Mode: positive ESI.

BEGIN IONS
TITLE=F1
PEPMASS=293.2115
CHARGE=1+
67.0549 13 C5H7+
69.0705 14 C5H9+
79.0548 7 C6H7+
80.9486 29
81.0705 57 C6H9+
83.0860 12 C6H11+
91.0549 7 C7H7+
93.0704 7 C7H9+
95.0860 15 C7H11+
101.0601 47 C5H9O2+
105.0702 19 C8H9+
107.0857 16 C8H11+
109.0652 60 C7H9O+
109.1016 6 C8H13+
119.0855 15 C9H11+
121.1013 6 C9H13+
131.0856 14 C10H11+
133.1012 30 C10H13+
145.1008 6 C11H13+
147.1170 27 C11H15+
149.0962 11 C10H13O+
151.0752 7 C9H11O2+
159.1169 14 C12H15+
228.9126 6
239.1799 12 C18H23+ (loss of 3 H2O)
257.1898 12 C18H25O+ (loss of 2 H2O)
275.2007 100 C18H27O2+ (loss of H2O)
293.2100 64 precursor
END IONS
The ion is C18H29O3+. (p = 0.99). RT = 24.6 min

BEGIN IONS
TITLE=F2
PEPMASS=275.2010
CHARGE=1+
71.0498 17 C4H7O+
93.0704 14 C7H9+
95.0862 15 C7H11+
107.0860 18 C8H11+
109.0652 20 C7H9O+
111.0808 12 C7H11O+
119.0857 27 C9H11+
121.1014 30 C9H13+
131.0856 18 C10H11+
133.1014 22 C10H13+
135.0806 45 C9H11O+
145.1013 21 C11H13+
157.1012 31 C12H13+
159.0441 49
159.1169 33 C12H15+
171.1164 20 C13H15+
173.1326 100 C13H17+
175.1116 13 C12H15O+
183.1170 20
187.1481 20 C14H19+ (loss of C4H8O2)
191.1432 12 C13H19O+ (loss of C5H8O)
197.1330 12 C15H17+ (loss of C3H10O2)
199.1482 34 C15H19+ (loss of C3H8O2)
201.1274 15 C14H17O+ (loss of C4H10O)
213.1636 14 C16H21+ (loss of C2H6O2)
239.1797 15 C18H23+ (loss of 2 H2O)
257.1898 39 C18H25O+ (loss of H2O)
275.2000 24 precursor
END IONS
The ion is C18H27O2+. Likely class: Prenol lipids. (p = 1.00). RT = 22.9 min

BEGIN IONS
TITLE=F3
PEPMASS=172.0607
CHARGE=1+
56.0503 6 C3H6N+
67.0549 4 C5H7+
68.0502 5 C4H6N+
69.0342 24 C4H5O+
84.0450 34 C4H6NO+ (loss of C3H4O3)
89.9405 3
109.1016 10
112.0397 100 C5H6NO2+ (loss of C2H4O2)
130.0501 69 C5H8NO3+ (loss of C2H2O)
130.9666 12
148.9772 23
172.0605 27 precursor
END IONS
The ion is C7H10NO4+. (p = 0.99). RT = 22.4 min

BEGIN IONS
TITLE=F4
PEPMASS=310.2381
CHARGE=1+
69.0705 3
81.0704 4 C6H9+
95.0861 3
101.0602 12 C5H9O2+
105.0704 4
107.0860 3
119.0857 3
131.0858 4 C10H11+
133.1013 7 C10H13+
145.1013 4 C11H13+
147.1169 6 C11H15+
151.1120 4
173.1325 3
219.1384 3
257.1901 13 C18H25O+ (loss of 2 H2O + NH3)
275.2007 100 C18H27O2+ (loss of H2O + NH3)
293.2113 75 C18H29O3+ (loss of NH3)
END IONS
C18H32NO3+; most likely C18H28O3 as [M+NH4]+. No structure assigned. (p = 0.85). RT = 25.9 min.
Ranked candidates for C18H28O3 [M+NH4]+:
FA 18:4+1O, CCC=CCC1C(=O)C=CC1CCCCCCCC(=O)O: 0.12
something else: 0.88

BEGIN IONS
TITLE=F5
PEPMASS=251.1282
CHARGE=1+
57.0343 2 C3H5O+
57.0707 30 C4H9+
59.0499 30 C3H7O+
68.9979 1
69.0707 1
81.0706 6 C6H9+
97.0653 9 C6H9O+
98.9847 4
117.0914 8 C6H13O2+
119.0857 1
125.0599 6 C7H9O2+
135.0440 2 C8H7O2+
135.1166 1
149.0598 9 C9H9O2+
149.1326 2 C11H17+
159.1169 5 C12H15+ (loss of C2H4O4)
177.1275 40 C12H17O+ (loss of C2H2O3)
187.1116 2 C13H15O+ (loss of CH2O2 + H2O)
190.1000 1
195.0654 32 C10H11O4+ (loss of C4H8)
205.1226 17 C13H17O2+ (loss of CH2O2)
234.1209 2
251.1278 100 precursor
END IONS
C14H19O4+; most likely C14H18O4 as [M+H]+. No structure assigned. (p = 0.98). RT = 23.9 min.
Ranked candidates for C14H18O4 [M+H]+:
3,6-ditert-butylfuro[3,2-b]furan-2,5-dione, CC(C)(C)C1=C2OC(=O)C(C(C)(C)C)=C2OC1=O: 0.23
1,4-ditert-butylfuro[3,4-c]furan-3,6-dione, CC(C)(C)C1=C2C(=O)OC(C(C)(C)C)=C2C(=O)O1: 0.09
something else: 0.68

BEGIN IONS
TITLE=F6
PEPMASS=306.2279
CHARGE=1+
73.0653 5 C4H9O+
101.0603 21 C5H9O2+
107.9669 5
111.0444 51 C6H7O2+
129.0548 77 C6H9O3+
147.0654 17 C6H11O4+
185.1174 83
203.1278 12 C10H19O4+
215.1280 23
271.1905 100 C15H27O4+ (loss of H2O + NH3)
289.2010 14 C15H29O5+ (loss of NH3)
END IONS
C15H32NO5+; most likely C15H28O5 as [M+NH4]+. No structure assigned. Likely class: Fatty Acyls. (p = 0.99). RT = 23.3 min.
Ranked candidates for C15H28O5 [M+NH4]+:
1-O-butyl 6-O-(3-hydroxy-2,2-dimethylpropyl) hexanedioate, CCCCOC(=O)CCCCC(=O)OCC(C)(C)CO: 0.41
something else: 0.59

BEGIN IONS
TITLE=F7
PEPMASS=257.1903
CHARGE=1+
93.0704 25 C7H9+
95.0860 18 C7H11+
107.0863 17 C8H11+
109.1012 14 C8H13+
111.0805 8 C7H11O+
119.0860 23 C9H11+
121.1014 100 C9H13+
133.1013 11 C10H13+
135.0806 71 C9H11O+
137.0963 20 C9H13O+
143.0853 10 C11H11+
145.1010 10 C11H13+
149.0962 5 C10H13O+
157.1013 14 C12H13+
159.1167 13 C12H15+ (loss of C6H10O)
163.1112 10 C11H15O+ (loss of C7H10)
169.1013 5 C13H13+ (loss of C5H12O)
171.1168 8 C13H15+ (loss of C5H10O)
173.1323 23 C13H17+ (loss of C5H8O)
183.1165 5 C14H15+ (loss of C4H10O)
199.1483 36 C15H19+ (loss of C3H6O)
201.1276 4 C14H17O+ (loss of C4H8)
211.1107 5
213.1633 12 C16H21+ (loss of C2H4O)
215.1784 5
239.1059 9
239.1796 15 C18H23+ (loss of H2O)
257.1898 79 precursor
END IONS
The ion is C18H25O+. (p = 1.00). RT = 22.8 min

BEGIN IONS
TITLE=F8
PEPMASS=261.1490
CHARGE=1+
91.0548 38 C7H7+
97.0653 21 C6H9O+
109.0648 7 C7H9O+
117.0699 16 C9H9+
121.0650 15 C8H9O+
129.0700 9 C10H9+
131.0856 14 C10H11+
133.0649 8 C9H9O+
141.0699 17 C11H9+
143.0856 37 C11H11+
145.0648 3
145.1012 32 C11H13+
147.0804 56 C10H11O+
155.0852 4 C12H11+
167.0853 11 C13H11+ (loss of C3H10O3)
169.1013 100 C13H13+ (loss of C3H8O3)
183.1171 54 C14H15+ (loss of C2H6O3)
193.1014 12 C15H13+ (loss of CH8O3)
199.1117 10 C14H15O+ (loss of C2H6O2)
201.1272 8 C14H17O+ (loss of C2H4O2)
211.1121 29 C15H15O+ (loss of CH6O2)
215.1431 8 C15H19O+ (loss of CH2O2)
225.1278 15 C16H17O+ (loss of 2 H2O)
237.9078 3
243.1379 16 C16H19O2+ (loss of H2O)
261.1485 58 precursor
END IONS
The ion is C16H21O3+. (p = 1.00). RT = 24.7 min

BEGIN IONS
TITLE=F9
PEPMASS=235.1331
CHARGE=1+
57.0707 50 C4H9+
101.0602 17 C5H9O2+
105.0704 5 C8H9+
117.0699 2
151.0759 3 C9H11O2+ (loss of C5H8O)
152.9472 15
161.0599 6 C10H9O2+ (loss of C4H10O)
170.9578 17
175.0752 2 C11H11O2+ (loss of C3H8O)
179.0704 50 C10H11O3+ (loss of C4H8)
189.1170 2
217.1232 9 C14H17O2+ (loss of H2O)
232.0099 2
235.1331 100 precursor
END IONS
The ion is C14H19O3+. (p = 1.00). RT = 22.5 min

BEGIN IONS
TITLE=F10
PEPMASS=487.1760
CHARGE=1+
131.0494 5 C9H7O+
161.0599 6 C10H9O2+
201.0911 13 C13H13O2+
229.0861 100 C14H13O3+
231.1018 12 C14H15O3+
259.0966 98 C15H15O4+
487.1757 10 precursor
END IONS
The ion is C29H27O7+. (p = 0.98). RT = 23.7 min

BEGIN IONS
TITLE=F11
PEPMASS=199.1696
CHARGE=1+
55.0550 4 C4H7+
69.0706 88 C5H9+
71.0498 7 C4H7O+
74.0970 9
83.0861 4
100.0760 3
106.9925 9
111.1172 100 C8H15+ (loss of C4H8O2)
125.0028 23
158.0031 21
158.1540 6
176.0135 14
END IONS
The ion is C12H23O2+. (p = 1.00). RT = 23.3 min.
Ranked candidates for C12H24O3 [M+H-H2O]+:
CC(C)C(=O)OCC(C)(C)C(O)C(C)C: 0.14
something else: 0.86

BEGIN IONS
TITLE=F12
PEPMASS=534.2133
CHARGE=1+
121.0651 8 C8H9O+
125.0236 16 C6H5O3+
161.0598 4
231.1017 8 C14H15O3+
251.1071 5 C17H15O2+
259.0966 100 C15H15O4+
333.1122 17 C21H17O4+
375.1592 11 C24H23O4+
441.1699 26 C28H25O5+ (loss of C2H7NO3)
473.1963 6 C29H29O6+ (loss of CH3NO2)
499.1758 6 C30H27O7+ (loss of H2O + NH3)
END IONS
The ion is C30H32NO8+. (p = 0.99). RT = 25.7 min

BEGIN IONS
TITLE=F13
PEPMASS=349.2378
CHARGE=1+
57.0343 5
67.0550 5 C5H7+
69.0705 7 C5H9+
81.0706 9 C6H9+
82.9455 7
91.0545 3 C7H7+
93.0703 7 C7H9+
95.0862 5 C7H11+
98.9845 4
105.0705 10 C8H9+
107.0861 10 C8H11+
119.0856 5 C9H11+
131.0856 9 C10H11+
133.1011 9 C10H13+
145.1015 8 C11H13+
147.1169 10 C11H15+
149.0962 6 C10H13O+
151.1124 6 C10H15O+
159.1166 7 C12H15+
161.1327 5 C12H17+
163.1121 6 C11H15O+
173.1325 5 C13H17+
239.1797 6 C18H23+
257.1898 16 C18H25O+ (loss of C3H8O3)
275.2008 100 C18H27O2+ (loss of C3H6O2)
293.2109 14 C18H29O3+ (loss of C3H4O)
349.2375 97 precursor
END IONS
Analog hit: FA 18:2;O3 | [M+H-2H2O]+ | delta +56.0262 | +C3H4O. That gives C21H33O4+. The scaffold is a hypothesis. RT = 23.2 min

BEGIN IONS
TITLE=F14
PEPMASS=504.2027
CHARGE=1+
125.0236 10 C6H5O3+
161.0596 3
229.0861 30 C14H13O3+
231.1017 7 C14H15O3+
259.0966 100 C15H15O4+
303.1018 3
345.1486 11 C23H21O3+
411.1592 7 C27H23O4+ (loss of C2H7NO3)
END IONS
C29H30NO7+; most likely C29H26O7 as [M+NH4]+. No structure assigned. (p = 0.99). RT = 25.9 min.
Ranked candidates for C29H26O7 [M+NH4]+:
COC1=CC(=O)OC2(C=Cc3ccc(OC)cc3)C1C(c1ccccc1)C2c1cc(OC)cc(=O)o1 (in silico): 0.11
COc1ccc(C2C(c3cc(OC)cc(=O)o3)C(c3ccccc3)C2c2cc(OC)cc(=O)o2)cc1 (in silico): 0.07
something else: 0.82

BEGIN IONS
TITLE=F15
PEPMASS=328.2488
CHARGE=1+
67.0549 6 C5H7+
69.0706 5 C5H9+
81.0706 20 C6H9+
83.0862 5 C6H11+
93.0705 4 C7H9+
95.0862 7 C7H11+
97.0653 4 C6H9O+
98.9847 18
105.0702 7 C8H9+
107.0862 7 C8H11+
109.0653 14 C7H9O+
119.0859 8 C9H11+
121.1016 5 C9H13+
123.0807 4 C8H11O+
133.1015 10 C10H13+
135.1170 5 C10H15+
137.0961 4 C9H13O+
145.1017 8 C11H13+
147.1170 11 C11H15+
149.0965 5 C10H13O+
149.1323 6 C11H17+
159.1169 6 C12H15+
163.1120 6 C11H15O+
165.1273 5 C11H17O+
177.1277 4 C12H17O+
257.1903 11 C18H25O+ (loss of H9NO3)
275.2008 100 C18H27O2+ (loss of 2 H2O + NH3)
293.2112 80 C18H29O3+ (loss of H2O + NH3)
END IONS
C18H34NO4+; most likely C18H30O4 as [M+NH4]+. No structure assigned. (p = 0.94). RT = 24.6 min

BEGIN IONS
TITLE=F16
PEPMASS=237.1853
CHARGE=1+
59.0500 69 C3H7O+
69.0707 25 C5H9+
71.0499 15 C4H7O+
81.0706 98 C6H9+
83.0496 15 C5H7O+
83.0864 17 C6H11+
85.0290 58 C4H5O2+
93.0703 15 C7H9+
95.0861 45 C7H11+
97.0655 18 C6H9O+
103.0760 27 C5H11O2+
107.0861 32 C8H11+
109.1016 34 C8H13+
119.0864 17 C9H11+
121.1016 42 C9H13+
123.1171 29 C9H15+
135.1171 49 C10H15+
137.1327 74 C10H17+
145.1014 33
154.9667 18
159.1172 27 C12H15+ (loss of C3H10O2)
161.1325 17 C12H17+ (loss of C3H8O2)
163.1118 19 C11H15O+ (loss of C4H10O)
172.9778 71
191.1797 68 C14H23+ (loss of CH2O2)
201.1641 38 C15H21+ (loss of 2 H2O)
219.1745 83 C15H23O+ (loss of H2O)
237.1854 100 precursor
END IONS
C15H25O2+; most likely C15H24O2 as [M+H]+. No structure assigned. (p = 0.93). RT = 25.7 min.
Ranked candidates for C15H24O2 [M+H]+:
6-ethenyl-4-hydroxy-6,10-dimethylundeca-3,9-dien-2-one, C=CC(C)(CCC=C(C)C)CC(O)=CC(C)=O: 0.06
CC(C)=CCCC(C)C12C=CC(C)(CC1)OO2: 0.04
something else: 0.90

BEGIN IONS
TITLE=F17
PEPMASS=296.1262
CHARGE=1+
57.0341 2 C3H5O+
59.0499 30 C3H7O+
74.9978 2
80.9484 8
87.0446 49 C4H7O2+
101.0602 23 C5H9O2+
117.0911 12 C6H13O2+
186.0915 3 C12H12NO+
214.1228 26 C14H16NO+ (loss of C2H3NaO2)
251.1841 3
255.0989 11 C14H16NaO3+ (loss of C2H3N)
279.1801 11
296.1257 100 precursor
END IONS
The ion is C16H19NNaO3+. Another ion of the same compound would help confirm this. (p = 0.98). RT = 22.3 min

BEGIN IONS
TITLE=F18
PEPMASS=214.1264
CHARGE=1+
57.0706 16 C4H9+ (piece *CCCC)
71.0862 21 C5H11+ (piece *CCCCC)
82.0658 8 C5H8N+
102.0012 100 C3H4NOS+
149.9402 4
214.1260 86 precursor
END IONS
Best structure, with high confidence: Octhilinone, CCCCCCCCn1sccc1=O (C11H19NOS, [M+H]+). (p = 0.96). RT = 22.9 min.
Ranked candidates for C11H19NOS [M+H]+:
Octhilinone, CCCCCCCCn1sccc1=O: 0.96
something else: 0.04

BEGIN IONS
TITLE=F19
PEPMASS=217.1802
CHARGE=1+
69.0706 59 C5H9+
71.0499 5 C4H7O+
71.0862 4 C5H11+
80.9485 4
85.1018 3
111.1172 100 C8H15+
129.1278 3
END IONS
C12H25O3+; most likely C12H24O3 as [M+H]+. No structure assigned. (p = 0.96). RT = 23.2 min.
Ranked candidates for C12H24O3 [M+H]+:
CC(C)C(=O)OCC(C)(C)C(O)C(C)C: 0.15
3-hydroxy-2,4,4-trimethylpentyl 2-methylpropanoate, CC(C)C(=O)OCC(C)C(O)C(C)(C)C: 0.04
something else: 0.81

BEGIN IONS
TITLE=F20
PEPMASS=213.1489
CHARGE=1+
57.0707 4
84.9603 10
85.0654 5 C5H9O+
88.0763 6
93.0705 5 C7H9+
95.0861 10 C7H11+
107.0860 11 C8H11+
109.1013 4 C8H13+
111.0445 79 C6H7O2+
125.0600 14 C7H9O2+ (loss of C5H12O)
125.9864 4
127.0757 4
135.0806 9 C9H11O+ (loss of C3H10O2)
135.1170 27 C10H15+ (loss of C2H6O3)
139.0757 4 C8H11O2+ (loss of C4H10O)
143.9970 6
145.1013 18 C11H13+ (loss of CH8O3)
153.1274 9 C10H17O+ (loss of C2H4O2)
163.1118 34 C11H15O+ (loss of CH6O2)
181.1224 100 C11H17O2+ (loss of CH4O)
195.1382 7 C12H19O2+ (loss of H2O)
213.1473 6 precursor
END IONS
The ion is C12H21O3+. (p = 1.00). RT = 24.4 min

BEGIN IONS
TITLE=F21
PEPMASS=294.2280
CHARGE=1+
57.0707 10 C4H9+
59.0499 100 C3H7O+
87.0447 19 C4H7O2+
101.0601 10 C5H9O2+
115.1121 29 C7H15O+
117.0912 6 C6H13O2+
135.0444 7
157.0495 11
161.0597 11
171.1382 13
173.1538 19 C10H21O2+
203.0914 4
249.2062 5 C13H29O4+ (loss of CH3NO)
253.0836 16
277.1061 12
277.2003 11
END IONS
C14H32NO5+; most likely C14H28O5 as [M+NH4]+. No structure assigned. (p = 0.93). RT = 24.1 min

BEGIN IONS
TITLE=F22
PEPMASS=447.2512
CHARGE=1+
67.0550 6 C5H7+
81.0705 12 C6H9+
93.0705 5 C7H9+
95.0861 13 C7H11+
107.0861 5 C8H11+
109.1016 7 C8H13+
113.0002 12 CH6O4P+
119.0858 3
121.1014 7 C9H13+
131.0858 3
135.1170 6 C10H15+
145.1013 4
147.1166 3
149.0232 4
149.1326 4 C11H17+
159.1169 3
161.1328 3
163.1481 4
169.0263 12 C4H10O5P+
173.1328 4
187.0367 6 C4H12O6P+
243.2107 14 C18H27+
261.2215 18 C18H29O+
317.2483 6 C21H33O2+
335.2583 100 C21H35O3+
END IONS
C22H40O7P+; most likely C22H39O7P as [M+H]+. No structure assigned. Likely class: Glycerophospholipids. (p = 0.91). RT = 24.2 min.
Ranked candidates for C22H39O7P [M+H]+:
CCC=CCC=CCC=CCCCCCCCC(=O)OCC(O)COP(=O)(O)OC (in silico): 0.14
CCC=CCC=CCC=CCCCCCCCC(=O)OC(CO)COP(=O)(O)OC (in silico): 0.04
something else: 0.82

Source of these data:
Sample origin: Piper methysticum
MS platform: Q Exactive
Material: leaf
Strain: Issa
Study: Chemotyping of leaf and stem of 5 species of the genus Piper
Tags: piper
